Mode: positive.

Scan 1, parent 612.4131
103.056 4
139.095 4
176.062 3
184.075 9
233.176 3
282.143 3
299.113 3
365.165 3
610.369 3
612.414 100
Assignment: No annotation. RT 8.4 min.

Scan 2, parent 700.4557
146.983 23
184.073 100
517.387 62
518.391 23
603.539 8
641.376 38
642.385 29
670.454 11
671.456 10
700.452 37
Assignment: The ion is C35H68NNaO9P+. Class: Glycerophospholipids. (p = 0.98). RT 8.8 min.
Fragment ions: 700.452: precursor; 517.387: C30H54NaO5+

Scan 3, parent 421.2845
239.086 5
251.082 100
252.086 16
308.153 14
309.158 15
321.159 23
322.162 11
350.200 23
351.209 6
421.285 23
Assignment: C27H37N2O2+; most likely C27H36N2O2 as [M+H]+. No structure assigned. Class: Anthracenes. (p = 0.97). RT 10.3 min.
Ranked candidates for C27H36N2O2 [M+H]+: 1-(2-ethylhexylamino)-4-(pentylamino)anthracene-9,10-dione, CCCCCNc1ccc(NCC(CC)CCCC)c2c1C(=O)c1ccccc1C2=O: 0.10; CCCCCCCCNc1ccc(NCCCCC)c2c1C(=O)c1ccccc1C2=O (in silico): 0.09; CCCCC(CC)CNc1ccc(NCCC(C)C)c2c1C(=O)c1ccccc1C2=O: 0.09; something else: 0.72
Fragment ions: 421.285: precursor; 351.209: C22H27N2O2+; 350.200: C22H26N2O2+•; 321.159: C20H21N2O2+; 308.153: C19H20N2O2+•; 251.082: C15H11N2O2+

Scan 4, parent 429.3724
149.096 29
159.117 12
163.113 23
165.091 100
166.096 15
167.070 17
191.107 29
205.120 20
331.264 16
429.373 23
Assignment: The ion is C29H49O2+. (p = 0.98). RT 10.8 min.
Fragment ions: 429.373: precursor; 331.264: C22H35O2+; 191.107: C12H15O2+; 165.091: C10H13O2+; 163.113: C11H15O+; 159.117: C12H15+; 149.096: C10H13O+

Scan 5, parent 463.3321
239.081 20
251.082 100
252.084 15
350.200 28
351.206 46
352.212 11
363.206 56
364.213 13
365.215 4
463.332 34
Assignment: The ion is C30H43N2O2+. (p = 1.00). RT 10.9 min.
Fragment ions: 363.206: C23H27N2O2+; 351.206: C22H27N2O2+; 350.200: C22H26N2O2+•; 251.082: C15H11N2O2+; 239.081: C14H11N2O2+

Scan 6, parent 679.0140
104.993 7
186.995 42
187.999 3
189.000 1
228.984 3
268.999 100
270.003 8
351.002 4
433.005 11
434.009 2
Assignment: Unassigned. RT 12.8 min.

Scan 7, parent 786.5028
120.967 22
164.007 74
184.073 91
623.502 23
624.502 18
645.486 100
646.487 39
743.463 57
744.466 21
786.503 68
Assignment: The ion is C43H74NNaO8P+. (p = 0.98). RT 12.9 min.
Fragment ions: 786.503: precursor; 743.463: C41H69NaO8P+; 645.486: C41H66NaO4+; 184.073: C10H11NNaO+

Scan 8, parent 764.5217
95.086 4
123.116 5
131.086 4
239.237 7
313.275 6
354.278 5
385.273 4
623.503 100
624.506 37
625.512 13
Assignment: Lipid: PE 38:6 (C43H74NO8P, [M+H]+). RT 12.9 min.
Fragment ions: 354.278: C17H41NO4P+; 313.275: C19H37O3+; 239.237: C16H31O+; 123.116: C9H15+

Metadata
Acquired on: impact
Study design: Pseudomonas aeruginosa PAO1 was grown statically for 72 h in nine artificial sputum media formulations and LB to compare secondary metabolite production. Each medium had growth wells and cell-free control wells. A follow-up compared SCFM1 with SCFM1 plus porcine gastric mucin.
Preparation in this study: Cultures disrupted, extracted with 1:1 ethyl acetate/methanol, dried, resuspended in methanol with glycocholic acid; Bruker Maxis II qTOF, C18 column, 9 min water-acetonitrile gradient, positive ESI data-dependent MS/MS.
Setting: static 24-well plate, 37 C
Run type: medium control
Medium: Romling artificial sputum medium
Time: 72 h
Dataset: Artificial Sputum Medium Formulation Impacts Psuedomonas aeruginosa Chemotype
Tags: artificial sputum medium, ASM, Biofilm
MassIVE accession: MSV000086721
